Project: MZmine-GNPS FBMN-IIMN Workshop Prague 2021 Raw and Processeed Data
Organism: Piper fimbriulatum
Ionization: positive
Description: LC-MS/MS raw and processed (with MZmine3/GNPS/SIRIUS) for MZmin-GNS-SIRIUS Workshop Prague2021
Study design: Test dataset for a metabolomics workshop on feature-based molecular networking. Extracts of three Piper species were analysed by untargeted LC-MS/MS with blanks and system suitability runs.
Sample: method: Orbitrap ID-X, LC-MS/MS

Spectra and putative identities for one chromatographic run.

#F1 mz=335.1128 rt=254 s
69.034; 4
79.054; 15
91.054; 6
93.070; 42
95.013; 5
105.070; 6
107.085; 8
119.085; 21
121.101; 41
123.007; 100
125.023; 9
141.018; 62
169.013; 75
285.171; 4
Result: Ion formula probably C17H19O7+.
Assigned peaks: 169.013: C7H5O5+ | 141.018: C6H5O4+ | 125.023: C6H5O3+ | 121.101: C9H13+ | 119.085: C9H11+ | 107.085: C8H11+ | 105.070: C8H9+ | 95.013: C5H3O2+ | 93.070: C7H9+ | 91.054: C7H7+ | 79.054: C6H7+

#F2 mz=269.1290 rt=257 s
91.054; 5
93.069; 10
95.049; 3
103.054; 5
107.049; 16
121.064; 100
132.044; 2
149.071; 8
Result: Composition C16H17N2O2+; not identified further.
Assigned peaks: 149.071: C8H9N2O+ | 121.064: C8H9O+ | 107.049: C7H7O+ | 103.054: C8H7+ | 93.069: C7H9+ | 91.054: C7H7+

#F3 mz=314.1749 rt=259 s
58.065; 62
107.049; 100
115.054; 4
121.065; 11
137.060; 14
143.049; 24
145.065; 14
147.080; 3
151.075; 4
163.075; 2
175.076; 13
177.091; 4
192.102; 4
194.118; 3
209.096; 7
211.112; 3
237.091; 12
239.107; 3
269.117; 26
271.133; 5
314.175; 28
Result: Level 2: Lotusine | C19H24NO3 | [M]+ | C1C[N+](C)(C)C(Cc2ccc(O)cc2)c2cc(OC)c(O)cc21 Alternative with the same formula: Magnocurarine (COc1cc2c(cc1O)C(Cc1ccc(O)cc1)[N+](C)(C)CC2).
Assigned peaks: 314.175: precursor | 271.133: C17H19O3+ loss of C2H5N | 269.117: C17H17O3+ loss of C2H7N | 239.107: C16H15O2+ loss of C3H9NO | 237.091: C16H13O2+ loss of C3H11NO | 211.112: C15H15O+ | 209.096: C15H13O+ | 177.091: C11H13O2+ | 175.076: C11H11O2+ | 163.075: C10H11O2+ | 151.075: C9H11O2+ | 147.080: C10H11O+ | 145.065: C10H9O+ | 143.049: C10H7O+ | 137.060: C8H9O2+ | 121.065: C8H9O+ | 107.049: C7H7O+ | 58.065: C3H8N+

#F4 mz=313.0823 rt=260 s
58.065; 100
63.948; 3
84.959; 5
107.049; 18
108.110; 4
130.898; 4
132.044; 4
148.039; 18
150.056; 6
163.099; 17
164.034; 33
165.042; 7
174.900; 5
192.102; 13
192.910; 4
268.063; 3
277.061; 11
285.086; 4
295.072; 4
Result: Level 4: C16H12N2O5 | [M+H]+.
Assigned peaks: 277.061: C16H9N2O3+ loss of 2 H2O | 164.034: C8H6NO3+ | 150.056: C8H8NO2+ | 148.039: C8H6NO2+ | 107.049: C7H7O+

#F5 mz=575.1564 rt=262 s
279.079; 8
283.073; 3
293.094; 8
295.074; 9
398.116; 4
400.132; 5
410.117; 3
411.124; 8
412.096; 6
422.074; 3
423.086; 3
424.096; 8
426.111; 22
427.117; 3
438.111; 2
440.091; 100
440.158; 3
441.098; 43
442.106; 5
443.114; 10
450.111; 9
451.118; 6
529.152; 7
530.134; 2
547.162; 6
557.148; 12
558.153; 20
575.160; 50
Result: No confident match or formula.

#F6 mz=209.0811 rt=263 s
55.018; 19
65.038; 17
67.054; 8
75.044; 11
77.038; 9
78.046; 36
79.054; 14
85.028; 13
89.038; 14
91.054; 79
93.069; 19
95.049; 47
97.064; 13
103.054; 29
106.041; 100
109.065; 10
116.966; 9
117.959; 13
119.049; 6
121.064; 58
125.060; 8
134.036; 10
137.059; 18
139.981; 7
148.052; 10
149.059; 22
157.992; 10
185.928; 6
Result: Composition C11H13O4+; not identified further.
Assigned peaks: 149.059: C9H9O2+ loss of C2H4O2 | 148.052: C9H8O2+• | 137.059: C8H9O2+ loss of C3H4O2 | 134.036: C8H6O2+• | 125.060: C7H9O2+ loss of C4H4O2 | 121.064: C8H9O+ loss of C3H4O3 | 119.049: C8H7O+ loss of C3H6O3 | 109.065: C7H9O+ | 106.041: C7H6O+• | 103.054: C8H7+ | 97.064: C6H9O+ | 95.049: C6H7O+ | 93.069: C7H9+ | 91.054: C7H7+ | 89.038: C7H5+ | 85.028: C4H5O2+ | 79.054: C6H7+ | 78.046: C6H6+• | 77.038: C6H5+ | 75.044: C3H7O2+ | 67.054: C5H7+ | 65.038: C5H5+ | 55.018: C3H3O+

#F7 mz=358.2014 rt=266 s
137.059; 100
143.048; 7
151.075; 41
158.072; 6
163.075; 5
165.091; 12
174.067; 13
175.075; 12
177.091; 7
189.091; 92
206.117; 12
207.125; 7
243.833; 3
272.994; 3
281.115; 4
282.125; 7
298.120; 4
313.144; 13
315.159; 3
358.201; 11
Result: Composition C21H28NO4+; not identified further.
Assigned peaks: 358.201: precursor | 206.117: C12H16NO2+ | 189.091: C12H13O2+ | 177.091: C11H13O2+ | 175.075: C11H11O2+ | 174.067: C11H10O2+• | 165.091: C10H13O2+ | 163.075: C10H11O2+ | 151.075: C9H11O2+ | 143.048: C10H7O+ | 137.059: C8H9O2+

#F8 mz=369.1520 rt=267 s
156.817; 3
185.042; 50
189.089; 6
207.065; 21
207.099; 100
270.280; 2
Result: Ion C16H26NaO8+, likely [M+Na]+ of C16H26O8; structure open.
Assigned peaks: 207.099: C10H16NaO3+ | 189.089: C10H14NaO2+ | 185.042: C6H10NaO5+

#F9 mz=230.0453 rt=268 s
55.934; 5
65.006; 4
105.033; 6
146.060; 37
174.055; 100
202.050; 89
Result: Ion C12H8NO4+, likely [M+H]+ of C12H7NO4; structure open.
Assigned peaks: 202.050: C11H8NO3+ loss of CO | 174.055: C10H8NO2+ loss of C2O2 | 146.060: C9H8NO+ loss of C3O3 | 105.033: C7H5O+
Structure candidates for C12H7NO4 [M+H]+, most likely first: 44% Resazurin, O=c1ccc2[n+]([O-])c3ccc(O)cc3oc-2c1 | 56% none of these

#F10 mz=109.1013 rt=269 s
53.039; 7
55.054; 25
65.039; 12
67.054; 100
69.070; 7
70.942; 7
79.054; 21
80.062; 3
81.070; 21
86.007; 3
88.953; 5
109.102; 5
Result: Composition C8H13+; not identified further.
Assigned peaks: 109.102: precursor | 81.070: C6H9+ loss of C2H4 | 79.054: C6H7+ loss of C2H6 | 69.070: C5H9+ loss of C3H4 | 67.054: C5H7+ loss of C3H6 | 65.039: C5H5+ loss of C3H8 | 55.054: C4H7+ loss of C4H6 | 53.039: C4H5+ loss of C4H8

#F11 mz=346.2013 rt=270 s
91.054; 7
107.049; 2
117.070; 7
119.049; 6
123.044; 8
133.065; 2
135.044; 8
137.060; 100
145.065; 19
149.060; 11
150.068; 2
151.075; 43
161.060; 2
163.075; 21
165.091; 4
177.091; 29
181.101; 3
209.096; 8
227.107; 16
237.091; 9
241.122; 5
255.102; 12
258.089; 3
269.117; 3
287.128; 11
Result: Composition C20H28NO4+; not identified further.
Assigned peaks: 287.128: C17H19O4+ loss of C3H9N | 241.122: C16H17O2+ | 227.107: C15H15O2+ | 177.091: C11H13O2+ | 163.075: C10H11O2+ | 151.075: C9H11O2+ | 149.060: C9H9O2+ | 145.065: C10H9O+ | 137.060: C8H9O2+ | 135.044: C8H7O2+ | 123.044: C7H7O2+ | 119.049: C8H7O+ | 117.070: C9H9+ | 91.054: C7H7+

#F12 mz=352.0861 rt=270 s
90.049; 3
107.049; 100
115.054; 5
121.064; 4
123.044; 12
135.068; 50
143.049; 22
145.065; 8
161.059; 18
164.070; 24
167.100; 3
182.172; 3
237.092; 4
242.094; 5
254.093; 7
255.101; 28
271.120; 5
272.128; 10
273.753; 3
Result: Ion C16H18NO6S+, likely [M+H]+ of C16H17NO6S; structure open.
Assigned peaks: 272.128: C16H18NO3+ loss of SO3 | 255.101: C16H15O3+ loss of H3NO3S | 164.070: C9H10NO2+ | 161.059: C10H9O2+ | 145.065: C10H9O+ | 143.049: C10H7O+ | 135.068: C8H9NO+• | 123.044: C7H7O2+ | 115.054: C9H7+ | 107.049: C7H7O+
Structure candidates for C16H17NO6S [M+H]+, most likely first: 9% O=S(=O)(O)Oc1ccc(CC2NCCc3cc(O)c(O)cc32)cc1 (in silico) | 3% O=S(=O)(O)Oc1cc2c(cc1O)CCNC2Cc1ccc(O)cc1 (in silico) | 88% none of these

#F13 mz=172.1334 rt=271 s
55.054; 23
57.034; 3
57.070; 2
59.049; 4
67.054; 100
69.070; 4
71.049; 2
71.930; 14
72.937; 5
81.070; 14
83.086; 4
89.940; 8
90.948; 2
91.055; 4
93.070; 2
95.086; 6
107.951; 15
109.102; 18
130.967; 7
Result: Composition C9H18NO2+; not identified further.
Assigned peaks: 109.102: C8H13+ loss of CH5NO2 | 95.086: C7H11+ loss of C2H7NO2 | 81.070: C6H9+ loss of C3H9NO2 | 67.054: C5H7+ | 55.054: C4H7+

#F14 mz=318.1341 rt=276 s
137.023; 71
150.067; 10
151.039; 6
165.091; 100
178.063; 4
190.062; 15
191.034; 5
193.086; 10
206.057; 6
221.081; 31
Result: Composition C17H20NO5+; not identified further.
Assigned peaks: 221.081: C12H13O4+ loss of C5H7NO | 193.086: C11H13O3+ | 191.034: C10H7O4+ | 190.062: C11H10O3+• | 165.091: C10H13O2+ | 151.039: C8H7O3+ | 150.067: C9H10O2+• | 137.023: C7H5O3+

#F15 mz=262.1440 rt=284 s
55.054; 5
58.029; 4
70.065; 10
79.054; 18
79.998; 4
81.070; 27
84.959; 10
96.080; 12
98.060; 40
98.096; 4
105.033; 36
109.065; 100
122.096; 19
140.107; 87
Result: Composition C15H20NO3+; not identified further. Class: Benzene and substituted derivatives.
Assigned peaks: 140.107: C8H14NO+ | 122.096: C8H12N+ | 109.065: C7H9O+ | 105.033: C7H5O+ | 98.060: C5H8NO+ | 96.080: C6H10N+ | 81.070: C6H9+ | 79.054: C6H7+ | 70.065: C4H8N+ | 55.054: C4H7+

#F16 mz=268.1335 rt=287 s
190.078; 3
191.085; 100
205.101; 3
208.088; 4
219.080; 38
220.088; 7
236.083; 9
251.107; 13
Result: Composition C17H18NO2+; not identified further.
Assigned peaks: 251.107: C17H15O2+ loss of NH3 | 219.080: C16H11O+ loss of CH7NO | 191.085: C15H11+ loss of C2H7NO2

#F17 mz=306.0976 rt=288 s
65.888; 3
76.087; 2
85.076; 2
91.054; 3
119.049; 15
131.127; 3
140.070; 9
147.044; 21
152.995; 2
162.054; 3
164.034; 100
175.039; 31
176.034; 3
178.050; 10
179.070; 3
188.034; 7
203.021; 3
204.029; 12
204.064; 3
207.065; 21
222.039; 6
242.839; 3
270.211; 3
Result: Ion formula probably C15H16NO6+.
Assigned peaks: 222.039: C10H8NO5+ loss of C5H8O | 207.065: C11H11O4+ loss of C4H5NO2 | 204.029: C10H6NO4+ | 188.034: C10H6NO3+ | 178.050: C9H8NO3+ | 175.039: C10H7O3+ | 164.034: C8H6NO3+ | 147.044: C9H7O2+ | 140.070: C7H10NO2+ | 119.049: C8H7O+

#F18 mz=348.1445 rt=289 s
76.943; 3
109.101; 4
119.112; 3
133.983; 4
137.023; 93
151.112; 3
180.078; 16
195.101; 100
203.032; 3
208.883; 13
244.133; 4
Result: Composition C18H22NO6+; not identified further.
Assigned peaks: 195.101: C11H15O3+ | 180.078: C10H12O3+• | 137.023: C7H5O3+

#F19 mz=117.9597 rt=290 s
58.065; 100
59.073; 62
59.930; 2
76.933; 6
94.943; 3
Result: No confident match or formula.

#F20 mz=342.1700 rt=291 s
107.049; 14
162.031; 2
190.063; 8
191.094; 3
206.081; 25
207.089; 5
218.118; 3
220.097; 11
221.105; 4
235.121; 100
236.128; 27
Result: Composition C20H24NO4+; not identified further.
Assigned peaks: 236.128: C13H18NO3+ | 235.121: C13H17NO3+• | 220.097: C12H14NO3+ | 206.081: C11H12NO3+ | 107.049: C7H7O+

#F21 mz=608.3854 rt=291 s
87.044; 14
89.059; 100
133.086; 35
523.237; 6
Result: HO-PEG13-OH, OCCOCCOCCOCCOCCOCCOCCOCCOCCOCCOCCOCCOCCO; C26H54O14, [M+NH4]+. No standard was run.
Assigned peaks: 133.086: C6H13O3+ from *CCOCCOCCO | 89.059: C4H9O2+ from *CCOCCO | 87.044: C4H7O2+
Structure candidates for C26H54O14 [M+NH4]+, most likely first: 96% HO-PEG13-OH, OCCOCCOCCOCCOCCOCCOCCOCCOCCOCCOCCOCCOCCO | 4% none of these

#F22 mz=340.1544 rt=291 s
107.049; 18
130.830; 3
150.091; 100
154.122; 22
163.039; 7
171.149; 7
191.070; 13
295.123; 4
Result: Formula C20H21NO4 ([M+H]+), rings plus double bonds: 11. No structure assigned.
Assigned peaks: 191.070: C11H11O3+ | 163.039: C9H7O3+ | 154.122: C9H16NO+ | 150.091: C9H12NO+ | 107.049: C7H7O+
